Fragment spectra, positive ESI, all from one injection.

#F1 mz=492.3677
99.0440 3
100.0757 3
128.0706 27 C6H10NO2+
299.2363 2
474.3578 100 C29H48NO4+ (loss of H2O)
475.3610 15
Which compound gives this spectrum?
Ion C29H50NO5+, likely [M+H]+ of C29H49NO5; structure open. Retention time: 223 s.

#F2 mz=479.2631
71.0494 25 C4H7O+
85.0649 62 C5H9O+
99.0440 83 C5H7O2+
107.0852 23 C8H11+
111.0806 22 C7H11O+
159.1174 26 C12H15+
168.1016 25
171.1164 22 C13H15+
180.1019 35
201.1281 21 C14H17O+
247.1319 25 C15H19O3+
341.2117 38 C22H29O3+ (loss of C4H10O5)
383.2204 23 C24H31O4+ (loss of C2H8O4)
401.2326 27 C24H33O5+ (loss of C2H6O3)
419.2427 100 C24H35O6+ (loss of C2H4O2)
443.2413 31 C26H35O6+ (loss of 2 H2O)
461.2548 43 C26H37O7+ (loss of H2O)
479.2593 31 precursor
What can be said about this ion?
Formula only (level 4): C26H38O8, [M+H]+. Retention time: 224 s.

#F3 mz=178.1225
58.0656 18 C3H8N+ (loss of C8H8O)
59.0733 1
88.0216 1
91.0542 11 C7H7+ (loss of C4H9NO)
119.0492 46 C8H7O+ (loss of C3H9N)
120.0524 2
155.9743 1
178.1226 100 precursor
What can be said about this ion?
The ion is C11H16NO+. Likely class: Benzene and substituted derivatives. Retention time: 225 s.
Possible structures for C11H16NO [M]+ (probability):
(3-formylphenyl)methyl-trimethylazanium, C[N+](C)(C)Cc1cccc(C=O)c1 (34%)
(2-formylphenyl)methyl-trimethylazanium, C[N+](C)(C)Cc1ccccc1C=O (27%)
trimethyl(phenacyl)azanium, C[N+](C)(C)CC(=O)c1ccccc1 (16%)
(4-formylphenyl)methyl-trimethylazanium, C[N+](C)(C)Cc1ccc(C=O)cc1 (4%)
other (19%)

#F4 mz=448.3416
83.0857 2
100.0757 6 C5H10NO+
126.0912 2
128.0706 4 C6H10NO2+
147.1171 2
156.1018 4
161.1325 11 C12H17+
180.1016 3
255.2103 11 C19H27+ (loss of C8H19NO4)
273.2209 27 C19H29O+ (loss of C8H17NO3)
274.2252 3
383.2944 6 C26H39O2+ (loss of CH7NO2)
429.3189 3
430.3315 100 C27H44NO3+ (loss of H2O)
431.3349 13
448.3420 44 precursor
Identity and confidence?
The ion is C27H46NO4+. Retention time: 230 s.

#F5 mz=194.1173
58.0656 14 C3H8N+ (loss of C8H8O2)
59.0497 2 C3H7O+ (loss of C8H9NO)
89.0599 5
93.0699 1
109.9589 2
133.0647 1
133.0854 2
133.1013 1
135.0439 45 C8H7O2+ (loss of C3H9N)
135.1164 1
138.0566 1
138.0654 6
141.9698 1
142.9777 3
149.0600 2
154.1226 23
170.9733 7
194.1174 100 precursor
Annotation?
The ion is C11H16NO2+. Retention time: 237 s.
Possible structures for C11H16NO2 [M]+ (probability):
(3-carboxyphenyl)methyl-trimethylazanium, C[N+](C)(C)Cc1cccc(C(=O)O)c1 (8%)
(4-carboxyphenyl)methyl-trimethylazanium, C[N+](C)(C)Cc1ccc(C(=O)O)cc1 (5%)
other (87%)

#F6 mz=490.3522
100.0756 4
128.0705 14 C6H10NO2+
156.1019 2
161.1325 3
168.1021 3
180.1021 3
297.2200 2
472.3420 100 C29H46NO4+ (loss of H2O)
473.3455 15
Best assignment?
The ion is C29H48NO5+. Retention time: 241 s.

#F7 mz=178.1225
58.0656 18 C3H8N+ (loss of C8H8O)
59.0734 2
88.0217 1
91.0542 12 C7H7+ (loss of C4H9NO)
119.0492 48 C8H7O+ (loss of C3H9N)
120.0524 3
155.9750 1
178.1226 100 precursor
Which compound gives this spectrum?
The ion is C11H16NO+. Retention time: 243 s.
Possible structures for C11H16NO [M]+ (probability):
(3-formylphenyl)methyl-trimethylazanium, C[N+](C)(C)Cc1cccc(C=O)c1 (34%)
(2-formylphenyl)methyl-trimethylazanium, C[N+](C)(C)Cc1ccccc1C=O (27%)
trimethyl(phenacyl)azanium, C[N+](C)(C)CC(=O)c1ccccc1 (16%)
(4-formylphenyl)methyl-trimethylazanium, C[N+](C)(C)Cc1ccc(C=O)cc1 (4%)
other (19%)

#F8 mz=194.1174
58.0656 13 C3H8N+ (loss of C8H8O2)
59.0497 1
89.0596 4
105.0699 2 C8H9+ (loss of C3H7NO2)
107.0490 3 C7H7O+ (loss of C4H9NO)
111.9684 1
134.0963 2 C9H12N+ (loss of C2H4O2)
135.0440 39 C8H7O2+ (loss of C3H9N)
136.0479 1
138.0661 5
141.9704 1
142.9780 1
147.1166 3
149.0596 1
154.1227 18
170.9731 3
175.1120 1
194.1174 100 precursor
What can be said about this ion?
The ion is C11H16NO2+. Retention time: 254 s.
Possible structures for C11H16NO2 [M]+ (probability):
(4-carboxyphenyl)methyl-trimethylazanium, C[N+](C)(C)Cc1ccc(C(=O)O)cc1 (13%)
C[N+](C)(C)CC(=O)c1ccc(O)cc1 (in silico) (7%)
C[N+](C)(C)CC(=O)c1cccc(O)c1 (in silico) (3%)
C[N+](C)(C)Cc1ccccc1C(=O)O (in silico) (3%)
other (74%)

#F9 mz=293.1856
55.0547 2
69.0702 2
81.0700 2
83.0856 4 C6H11+
105.0699 2
108.0808 32 C7H10N+ (loss of C9H15NO3)
119.0856 2
126.0912 7 C7H12NO+ (loss of C9H13NO2)
150.0914 14 C9H12NO+ (loss of C7H13NO2)
168.1019 100 C9H14NO2+ (loss of C7H11NO)
169.1056 5
275.1767 5 C16H23N2O2+ (loss of H2O)
275.1974 5
Annotation?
The ion is C16H25N2O3+. Possibly formed in the source. Retention time: 255 s.

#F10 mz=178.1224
58.0656 19 C3H8N+ (loss of C8H8O)
59.0734 1
88.0216 1
91.0542 11 C7H7+ (loss of C4H9NO)
119.0492 47 C8H7O+ (loss of C3H9N)
120.0527 2
155.9745 1
178.1226 100 precursor
Best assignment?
The ion is C11H16NO+. Retention time: 259 s.
Possible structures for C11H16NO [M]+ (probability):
(3-formylphenyl)methyl-trimethylazanium, C[N+](C)(C)Cc1cccc(C=O)c1 (34%)
(2-formylphenyl)methyl-trimethylazanium, C[N+](C)(C)Cc1ccccc1C=O (27%)
trimethyl(phenacyl)azanium, C[N+](C)(C)CC(=O)c1ccccc1 (16%)
(4-formylphenyl)methyl-trimethylazanium, C[N+](C)(C)Cc1ccc(C=O)cc1 (4%)
other (19%)

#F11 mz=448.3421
55.0548 8 C4H7+
81.0336 32 C5H5O+
83.0857 24 C6H11+
107.0855 8 C8H11+
119.0857 7 C9H11+
124.0758 8 C7H10NO+
126.0913 27 C7H12NO+
128.0707 17 C6H10NO2+
161.1324 15 C12H17+
163.0383 12 C9H7O3+
166.0858 11 C9H12NO2+
168.1020 26 C9H14NO2+
180.1016 27 C10H14NO2+
255.2110 17 C19H27+ (loss of C8H19NO4)
273.2215 24 C19H29O+ (loss of C8H17NO3)
274.2241 8
429.3195 45
430.3320 100 C27H44NO3+ (loss of H2O)
Annotation?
The ion is C27H46NO4+. Retention time: 262 s.

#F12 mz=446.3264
81.0337 27 C5H5O+
95.0854 6 C7H11+
100.0756 5 C5H10NO+
126.0912 5 C7H12NO+
156.1020 12 C8H14NO2+
161.1324 15 C12H17+
163.0388 12 C9H7O3+
168.1018 8 C9H14NO2+
180.1017 11 C10H14NO2+
255.2109 8 C19H27+ (loss of C8H17NO4)
271.2050 32 C19H27O+ (loss of C8H17NO3)
273.2210 17 C19H29O+ (loss of C8H15NO3)
285.1223 5
381.2783 6 C26H37O2+ (loss of CH7NO2)
411.2910 5 C27H39O3+ (loss of H2O + NH3)
428.3162 100 C27H42NO3+ (loss of H2O)
429.3203 16
446.3293 33 precursor
What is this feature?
The ion is C27H44NO4+. Retention time: 263 s.

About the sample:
Organism: Homo sapiens
MS platform: Q Exactive
Method: C18 RP UHPLC positive, Q Exactive
Treatment: stored dry (no buffer)
Material: stool
Project: Neurogerm Core buffer-stored samples.
